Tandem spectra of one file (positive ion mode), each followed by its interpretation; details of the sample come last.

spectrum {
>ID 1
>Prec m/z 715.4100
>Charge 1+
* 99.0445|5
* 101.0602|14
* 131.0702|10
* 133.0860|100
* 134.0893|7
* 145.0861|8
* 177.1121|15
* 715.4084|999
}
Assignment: Ion C31H64NaO16+, likely [M+Na]+ of C31H64O16; structure open. Likely class: Organooxygen compounds. This ion alone may not settle the call. Observed at 565 s.
Assigned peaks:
  715.4084: C31H64NaO16+ precursor
  177.1121: C8H17O4+
  145.0861: C7H13O3+
  131.0702: C6H11O3+
  101.0602: C5H9O2+
  99.0445: C5H7O2+

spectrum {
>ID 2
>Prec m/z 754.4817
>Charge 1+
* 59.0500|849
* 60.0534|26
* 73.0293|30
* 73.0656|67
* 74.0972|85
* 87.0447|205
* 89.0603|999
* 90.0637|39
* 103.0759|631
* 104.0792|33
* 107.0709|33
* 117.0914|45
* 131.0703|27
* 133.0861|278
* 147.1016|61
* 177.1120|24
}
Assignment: Ion C33H72NO17+, likely [M+NH4]+ of C33H68O17; structure open. Observed at 567 s.
Assigned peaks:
  147.1016: C7H15O3+
  117.0914: C6H13O2+
  103.0759: C5H11O2+
  89.0603: C4H9O2+
  87.0447: C4H7O2+
  73.0656: C4H9O+
  59.0500: C3H7O+
Possible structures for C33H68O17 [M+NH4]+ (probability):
  COCCOCCOCCOCCOCCOCCOCCOCCOCCOCCOCCOCCOCCOCCOCCOCCO: 49%
  OCCCOCCOCCOCCOCCOCCOCCOCCOCCOCCOCCOCCOCCOCCOCCOCCO: 6%
  other: 45%

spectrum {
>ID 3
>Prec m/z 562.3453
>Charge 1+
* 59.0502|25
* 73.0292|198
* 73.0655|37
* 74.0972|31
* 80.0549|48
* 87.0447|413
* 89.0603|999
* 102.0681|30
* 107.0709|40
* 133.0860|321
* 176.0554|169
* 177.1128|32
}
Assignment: Ion C24H52NO13+, likely [M+NH4]+ of C24H48O13; structure open. Observed at 569 s.
Assigned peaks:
  176.0554: C6H10NO5+
  107.0709: C4H11O3+
  89.0603: C4H9O2+
  87.0447: C4H7O2+
  73.0292: C3H5O2+
Possible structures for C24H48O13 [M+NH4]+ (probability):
  COC(=O)CCOCCOCCOCCOCCOCCOCCOCCOCCOCCOCCO: 40%
  O=C(O)CCCOCCOCCOCCOCCOCCOCCOCCOCCOCCOCCO (in silico): 4%
  other: 56%

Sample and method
Sample origin: Theonella swinhoei
Mass spectrometer: Q Exactive
Strain: yellow chemotype
Data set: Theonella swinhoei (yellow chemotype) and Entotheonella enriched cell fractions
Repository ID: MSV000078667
